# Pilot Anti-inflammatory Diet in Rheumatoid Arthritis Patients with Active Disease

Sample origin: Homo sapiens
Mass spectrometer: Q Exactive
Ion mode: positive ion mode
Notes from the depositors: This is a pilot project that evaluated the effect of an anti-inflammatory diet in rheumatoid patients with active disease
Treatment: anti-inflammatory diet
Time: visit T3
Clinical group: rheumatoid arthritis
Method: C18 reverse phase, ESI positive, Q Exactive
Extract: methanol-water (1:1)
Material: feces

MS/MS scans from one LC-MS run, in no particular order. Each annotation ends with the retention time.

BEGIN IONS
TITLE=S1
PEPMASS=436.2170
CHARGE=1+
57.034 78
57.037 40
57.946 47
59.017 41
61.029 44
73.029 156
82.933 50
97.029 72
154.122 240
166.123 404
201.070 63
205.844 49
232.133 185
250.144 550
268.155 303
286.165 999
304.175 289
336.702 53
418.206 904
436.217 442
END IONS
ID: Ion C19H34NO10+, likely [M+H]+ of C19H33NO10; structure open. Estimated probability 0.89. Retention time: 72 s.
Fragment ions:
  436.217 C19H34NO10+ (precursor)
  418.206 C19H32NO9+
  304.175 C14H26NO6+
  286.165 C14H24NO5+
  268.155 C14H22NO4+
  232.133 C14H18NO2+
  201.070 C16H9+
  166.123 C10H16NO+
  154.122 C9H16NO+
  97.029 C5H5O2+
  73.029 C3H5O2+
  61.029 C2H5O2+
  57.034 C3H5O+

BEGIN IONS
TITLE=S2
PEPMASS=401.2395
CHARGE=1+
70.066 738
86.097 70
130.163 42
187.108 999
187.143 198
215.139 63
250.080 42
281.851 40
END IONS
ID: Ion C18H33N4O6+, likely [M+H]+ of C18H32N4O6; structure open. Likely class: Polypeptides. Estimated probability 0.98. Retention time: 66 s.
Candidates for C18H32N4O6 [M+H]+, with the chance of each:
  CCC(C)C(NC(=O)C(N)C(C)O)C(=O)N1CCCC1C(=O)NC(C)C(=O)O (in silico), p=8%
  CC(C)CC(NC(=O)C(N)C(C)O)C(=O)N1CCCC1C(=O)NC(C)C(=O)O (in silico), p=6%
  none of these, p=86%
Fragment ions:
  215.139 C10H19N2O3+
  187.108 C8H15N2O3+
  86.097 C5H12N+
  70.066 C4H8N+

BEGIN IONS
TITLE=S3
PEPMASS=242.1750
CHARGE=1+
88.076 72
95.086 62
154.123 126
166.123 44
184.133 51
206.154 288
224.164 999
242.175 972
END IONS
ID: Ion C13H24NO3+, likely [M+H]+ of C13H23NO3; structure open. Estimated probability 0.85. Retention time: 120 s.
Fragment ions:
  242.175 C13H24NO3+ (precursor)
  224.164 C13H22NO2+
  206.154 C13H20NO+
  184.133 C10H18NO2+
  166.123 C10H16NO+
  154.123 C9H16NO+
  95.086 C7H11+
  88.076 C4H10NO+

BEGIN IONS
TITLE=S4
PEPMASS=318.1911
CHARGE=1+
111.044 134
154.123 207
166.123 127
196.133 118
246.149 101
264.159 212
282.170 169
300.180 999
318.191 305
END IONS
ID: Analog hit: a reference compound | COc1ccc(NC(CO)C(O)C(O)C(O)CO)cc1 | [M+H]+ | delta +30.0470 | +C2H6. 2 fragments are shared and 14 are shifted. Ion C15H28NO6+, neutral C15H27NO6. The formula is firmer than the structure. Retention time: 129 s.
Fragment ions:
  318.191 C15H28NO6+ (precursor)
  300.180 C15H26NO5+
  282.170 C15H24NO4+
  264.159 C15H22NO3+
  246.149 C15H20NO2+
  196.133 C11H18NO2+
  166.123 C10H16NO+
  154.123 C9H16NO+
  111.044 C6H7O2+

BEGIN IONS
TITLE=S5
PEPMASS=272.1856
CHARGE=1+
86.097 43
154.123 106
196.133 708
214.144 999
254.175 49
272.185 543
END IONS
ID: Ion C14H26NO4+, likely [M+H]+ of C14H25NO4; structure open. Estimated probability 0.81. Retention time: 125 s.
Fragment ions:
  272.185 C14H26NO4+ (precursor)
  254.175 C14H24NO3+
  214.144 C11H20NO3+
  196.133 C11H18NO2+
  154.123 C9H16NO+
  86.097 C5H12N+

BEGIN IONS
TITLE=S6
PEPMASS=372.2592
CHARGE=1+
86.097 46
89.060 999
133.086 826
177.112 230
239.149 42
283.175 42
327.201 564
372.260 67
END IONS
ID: Ion C16H38NO8+, likely [M+NH4]+ of C16H34O8; structure open. Estimated probability 0.95. Retention time: 130 s.
Candidates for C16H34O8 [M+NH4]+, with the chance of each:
  CCOCCOCCOCCOCCOCCOCCOCCO, p=20%
  none of these, p=80%
Fragment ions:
  372.260 C16H38NO8+ (precursor)
  327.201 C14H31O8+
  283.175 C12H27O7+
  239.149 C10H23O6+
  177.112 C8H17O4+
  133.086 C6H13O3+
  89.060 C4H9O2+

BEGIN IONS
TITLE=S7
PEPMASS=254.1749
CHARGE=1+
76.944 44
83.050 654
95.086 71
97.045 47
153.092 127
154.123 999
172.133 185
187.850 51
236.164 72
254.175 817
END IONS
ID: Ion C14H24NO3+, likely [M+H]+ of C14H23NO3; structure open. Estimated probability 0.96. Retention time: 118 s.
Candidates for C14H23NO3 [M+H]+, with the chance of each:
  CC(C)=CC(=O)NCC1(CC(=O)O)CCCCC1, p=48%
  CC=C(C)C(=O)NCC1(CC(=O)O)CCCCC1 (in silico), p=4%
  none of these, p=48%
Fragment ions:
  254.175 C14H24NO3+ (precursor)
  236.164 C14H22NO2+
  172.133 C9H18NO2+
  154.123 C9H16NO+
  153.092 C9H13O2+
  95.086 C7H11+
  83.050 C5H7O+

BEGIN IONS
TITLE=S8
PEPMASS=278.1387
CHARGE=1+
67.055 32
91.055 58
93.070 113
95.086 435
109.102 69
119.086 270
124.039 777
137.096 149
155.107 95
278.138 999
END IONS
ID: Composition C15H20NO4+; not identified further. Estimated probability 0.95. Retention time: 119 s.
Fragment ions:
  278.138 C15H20NO4+ (precursor)
  155.107 C9H15O2+
  137.096 C9H13O+
  124.039 C6H6NO2+
  119.086 C9H11+
  109.102 C8H13+
  95.086 C7H11+
  93.070 C7H9+
  91.055 C7H7+
  67.055 C5H7+

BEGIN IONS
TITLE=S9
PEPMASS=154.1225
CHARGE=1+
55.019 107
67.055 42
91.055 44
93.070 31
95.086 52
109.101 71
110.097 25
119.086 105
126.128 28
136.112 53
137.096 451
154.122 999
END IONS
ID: Composition C9H16NO+; not identified further. Estimated probability 1.00. Retention time: 71 s.
Fragment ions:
  154.122 C9H16NO+ (precursor)
  137.096 C9H13O+
  136.112 C9H14N+
  126.128 C8H16N+
  119.086 C9H11+
  110.097 C7H12N+
  109.101 C8H13+
  95.086 C7H11+
  93.070 C7H9+
  91.055 C7H7+
  67.055 C5H7+
  55.019 C3H3O+

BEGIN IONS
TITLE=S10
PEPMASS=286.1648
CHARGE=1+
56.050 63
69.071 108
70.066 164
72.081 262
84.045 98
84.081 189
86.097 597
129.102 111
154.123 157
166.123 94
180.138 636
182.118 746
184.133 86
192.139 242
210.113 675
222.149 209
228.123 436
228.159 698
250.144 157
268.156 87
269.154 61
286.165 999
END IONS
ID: Composition C14H24NO5+; not identified further. Estimated probability 0.97. Retention time: 128 s.
Fragment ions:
  286.165 C14H24NO5+ (precursor)
  268.156 C14H22NO4+
  250.144 C14H20NO3+
  228.159 C12H22NO3+
  228.123 C11H18NO4+
  222.149 C13H20NO2+
  210.113 C11H16NO3+
  192.139 C12H18NO+
  184.133 C10H18NO2+
  182.118 C10H16NO2+
  180.138 C11H18NO+
  166.123 C10H16NO+
  154.123 C9H16NO+
  86.097 C5H12N+
  84.081 C5H10N+
  84.045 C4H6NO+
  72.081 C4H10N+
  70.066 C4H8N+
  69.071 C5H9+
  56.050 C3H6N+

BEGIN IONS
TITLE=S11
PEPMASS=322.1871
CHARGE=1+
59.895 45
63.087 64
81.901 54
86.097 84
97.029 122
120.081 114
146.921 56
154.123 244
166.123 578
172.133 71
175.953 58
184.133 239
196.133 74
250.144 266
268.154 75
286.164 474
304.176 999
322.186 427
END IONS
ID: Ion C14H28NO7+, likely [M+H]+ of C14H27NO7; structure open. Estimated probability 0.94. Retention time: 65 s.
Fragment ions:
  322.186 C14H28NO7+ (precursor)
  304.176 C14H26NO6+
  268.154 C14H22NO4+
  250.144 C14H20NO3+
  196.133 C11H18NO2+
  184.133 C10H18NO2+
  172.133 C9H18NO2+
  166.123 C10H16NO+
  154.123 C9H16NO+
  120.081 C8H10N+
  97.029 C5H5O2+
  86.097 C5H12N+

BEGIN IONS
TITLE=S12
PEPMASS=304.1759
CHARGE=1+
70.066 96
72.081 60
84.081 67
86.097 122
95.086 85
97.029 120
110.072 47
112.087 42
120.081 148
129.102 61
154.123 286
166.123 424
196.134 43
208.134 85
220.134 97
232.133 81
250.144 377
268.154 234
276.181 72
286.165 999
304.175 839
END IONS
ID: Ion C14H26NO6+, likely [M+H]+ of C14H25NO6; structure open. Estimated probability 0.94. Retention time: 126 s.
Candidates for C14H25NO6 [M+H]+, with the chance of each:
  O=C(O)CC1(CNCC2(O)OCC(O)C2O)CCCCC1 (in silico), p=14%
  CC(C)CC1CC(=O)N(CC2(O)OCC(O)C(O)C2O)C1, p=3%
  none of these, p=83%
Fragment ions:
  304.175 C14H26NO6+ (precursor)
  286.165 C14H24NO5+
  276.181 C13H26NO5+
  268.154 C14H22NO4+
  250.144 C14H20NO3+
  232.133 C14H18NO2+
  220.134 C13H18NO2+
  208.134 C12H18NO2+
  196.134 C11H18NO2+
  166.123 C10H16NO+
  154.123 C9H16NO+
  120.081 C8H10N+
  97.029 C5H5O2+
  95.086 C7H11+
  86.097 C5H12N+
  84.081 C5H10N+
  72.081 C4H10N+
  70.066 C4H8N+

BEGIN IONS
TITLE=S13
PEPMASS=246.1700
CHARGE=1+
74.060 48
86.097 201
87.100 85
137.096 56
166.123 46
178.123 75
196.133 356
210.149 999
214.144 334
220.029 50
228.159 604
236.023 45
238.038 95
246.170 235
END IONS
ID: Composition C12H24NO4+; not identified further. Estimated probability 1.00. Retention time: 96 s.
Fragment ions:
  246.170 C12H24NO4+ (precursor)
  228.159 C12H22NO3+
  214.144 C11H20NO3+
  210.149 C12H20NO2+
  196.133 C11H18NO2+
  178.123 C11H16NO+
  166.123 C10H16NO+
  137.096 C9H13O+
  86.097 C5H12N+
  74.060 C3H8NO+

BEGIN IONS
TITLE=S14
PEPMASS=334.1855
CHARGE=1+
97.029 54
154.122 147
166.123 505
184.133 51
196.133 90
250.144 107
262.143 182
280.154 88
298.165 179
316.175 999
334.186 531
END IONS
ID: Ion C15H28NO7+, likely [M+H]+ of C15H27NO7; structure open. Estimated probability 0.91. Retention time: 56 s.
Fragment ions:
  334.186 C15H28NO7+ (precursor)
  316.175 C15H26NO6+
  298.165 C15H24NO5+
  280.154 C15H22NO4+
  262.143 C15H20NO3+
  250.144 C14H20NO3+
  196.133 C11H18NO2+
  184.133 C10H18NO2+
  166.123 C10H16NO+
  154.122 C9H16NO+
  97.029 C5H5O2+

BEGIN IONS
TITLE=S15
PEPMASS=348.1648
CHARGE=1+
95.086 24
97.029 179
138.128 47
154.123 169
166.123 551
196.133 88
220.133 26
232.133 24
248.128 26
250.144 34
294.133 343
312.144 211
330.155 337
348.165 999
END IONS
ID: Composition C15H26NO8+; not identified further. Estimated probability 0.98. Retention time: 70 s.
Fragment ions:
  348.165 C15H26NO8+ (precursor)
  330.155 C15H24NO7+
  312.144 C15H22NO6+
  294.133 C15H20NO5+
  250.144 C14H20NO3+
  248.128 C14H18NO3+
  232.133 C14H18NO2+
  220.133 C13H18NO2+
  196.133 C11H18NO2+
  166.123 C10H16NO+
  154.123 C9H16NO+
  138.128 C9H16N+
  97.029 C5H5O2+
  95.086 C7H11+

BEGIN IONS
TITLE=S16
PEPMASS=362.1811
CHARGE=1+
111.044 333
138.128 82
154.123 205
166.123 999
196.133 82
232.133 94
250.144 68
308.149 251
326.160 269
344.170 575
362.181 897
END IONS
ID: Best ion formula, uncertain: C16H28NO8+. Estimated probability 0.77. Retention time: 114 s.
Fragment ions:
  362.181 C16H28NO8+ (precursor)
  344.170 C16H26NO7+
  326.160 C16H24NO6+
  308.149 C16H22NO5+
  250.144 C14H20NO3+
  232.133 C14H18NO2+
  196.133 C11H18NO2+
  166.123 C10H16NO+
  154.123 C9H16NO+
  138.128 C9H16N+
  111.044 C6H7O2+

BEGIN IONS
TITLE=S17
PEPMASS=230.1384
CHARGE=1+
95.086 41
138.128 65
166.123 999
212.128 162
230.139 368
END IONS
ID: Ion C11H20NO4+, likely [M+H]+ of C11H19NO4; structure open. Likely class: Carboxylic acids and derivatives. Estimated probability 0.98. Retention time: 74 s.
Candidates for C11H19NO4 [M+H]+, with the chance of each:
  O=C(O)CNCC1(CC(=O)O)CCCCC1 (in silico), p=13%
  CCCCCCC(=CC(=O)O)NCC(=O)O (in silico), p=3%
  none of these, p=84%
Fragment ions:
  230.139 C11H20NO4+ (precursor)
  212.128 C11H18NO3+
  166.123 C10H16NO+
  138.128 C9H16N+
  95.086 C7H11+

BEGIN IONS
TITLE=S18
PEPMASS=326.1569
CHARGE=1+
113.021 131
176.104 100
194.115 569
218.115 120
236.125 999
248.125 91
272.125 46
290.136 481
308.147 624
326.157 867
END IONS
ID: Ion C14H25NNaO6+, likely [M+Na]+ of C14H25NO6; structure open. Estimated probability 0.97. Retention time: 68 s.
Candidates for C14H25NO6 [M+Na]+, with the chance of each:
  CC(C)CC1CC(=O)N(CC2(O)OCC(O)C(O)C2O)C1, p=29%
  none of these, p=71%
Fragment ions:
  326.157 C14H25NNaO6+ (precursor)
  308.147 C14H23NNaO5+
  248.125 C12H19NNaO3+
  236.125 C11H19NNaO3+
  218.115 C11H17NNaO2+
  194.115 C9H17NNaO2+
  176.104 C9H15NNaO+
  113.021 C3H6NaO3+

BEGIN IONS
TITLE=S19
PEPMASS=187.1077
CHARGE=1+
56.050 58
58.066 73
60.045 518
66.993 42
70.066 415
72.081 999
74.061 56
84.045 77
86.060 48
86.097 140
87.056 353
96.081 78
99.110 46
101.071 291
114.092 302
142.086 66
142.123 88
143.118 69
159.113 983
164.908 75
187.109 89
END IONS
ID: Composition C8H15N2O3+; not identified further. Estimated probability 0.98. Retention time: 117 s.
Candidates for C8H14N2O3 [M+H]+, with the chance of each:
  3-(hydroxymethyl)-6-propan-2-ylpiperazine-2,5-dione, CC(C)C1NC(=O)C(CO)NC1=O, p=26%
  none of these, p=74%
Fragment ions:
  187.109 C8H15N2O3+ (precursor)
  159.113 C7H15N2O2+
  143.118 C7H15N2O+
  142.086 C7H12NO2+
  114.092 C6H12NO+
  101.071 C4H9N2O+
  96.081 C6H10N+
  87.056 C3H7N2O+
  86.097 C5H12N+
  86.060 C4H8NO+
  84.045 C4H6NO+
  74.061 C3H8NO+
  72.081 C4H10N+
  70.066 C4H8N+
  60.045 C2H6NO+
  58.066 C3H8N+
  56.050 C3H6N+

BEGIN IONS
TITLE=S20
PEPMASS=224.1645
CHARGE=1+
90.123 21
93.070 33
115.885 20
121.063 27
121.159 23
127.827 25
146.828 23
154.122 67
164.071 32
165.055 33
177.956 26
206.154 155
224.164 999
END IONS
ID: Composition C13H22NO2+; not identified further. Estimated probability 0.96. Retention time: 118 s.
Fragment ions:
  224.164 C13H22NO2+ (precursor)
  206.154 C13H20NO+
  154.122 C9H16NO+
  93.070 C7H9+

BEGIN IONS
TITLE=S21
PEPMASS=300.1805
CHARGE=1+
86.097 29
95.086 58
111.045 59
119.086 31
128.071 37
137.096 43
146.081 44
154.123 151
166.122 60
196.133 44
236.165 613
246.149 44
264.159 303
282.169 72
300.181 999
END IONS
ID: Composition C15H26NO5+; not identified further. Estimated probability 0.99. Retention time: 129 s.
Fragment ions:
  300.181 C15H26NO5+ (precursor)
  282.169 C15H24NO4+
  264.159 C15H22NO3+
  246.149 C15H20NO2+
  236.165 C14H22NO2+
  196.133 C11H18NO2+
  166.122 C10H16NO+
  154.123 C9H16NO+
  146.081 C6H12NO3+
  137.096 C9H13O+
  128.071 C6H10NO2+
  119.086 C9H11+
  111.045 C6H7O2+
  95.086 C7H11+
  86.097 C5H12N+

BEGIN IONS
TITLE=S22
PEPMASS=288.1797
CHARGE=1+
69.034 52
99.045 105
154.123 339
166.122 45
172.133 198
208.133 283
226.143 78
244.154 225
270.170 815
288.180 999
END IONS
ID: Ion C14H26NO5+, likely [M+H]+ of C14H25NO5; structure open. Estimated probability 0.95. Retention time: 52 s.
Fragment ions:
  288.180 C14H26NO5+ (precursor)
  270.170 C14H24NO4+
  244.154 C12H22NO4+
  208.133 C12H18NO2+
  172.133 C9H18NO2+
  166.122 C10H16NO+
  154.123 C9H16NO+
  99.045 C5H7O2+
  69.034 C4H5O+

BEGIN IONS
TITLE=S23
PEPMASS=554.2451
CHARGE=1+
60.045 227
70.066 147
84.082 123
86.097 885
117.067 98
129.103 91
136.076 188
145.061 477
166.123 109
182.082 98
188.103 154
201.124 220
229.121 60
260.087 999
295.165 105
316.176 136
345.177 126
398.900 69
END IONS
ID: Ion C24H36N5O10+, likely [M+H]+ of C24H35N5O10; structure open. Likely class: Polypeptides. Estimated probability 0.99. Retention time: 128 s.
Fragment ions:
  345.177 C14H25N4O6+
  316.176 C15H26NO6+
  295.165 C15H23N2O4+
  260.087 C9H14N3O6+
  201.124 C9H17N2O3+
  188.103 C7H14N3O3+
  182.082 C9H12NO3+
  166.123 C10H16NO+
  145.061 C5H9N2O3+
  136.076 C8H10NO+
  129.103 C6H13N2O+
  117.067 C4H9N2O2+
  86.097 C5H12N+
  84.082 C5H10N+
  70.066 C4H8N+
  60.045 C2H6NO+
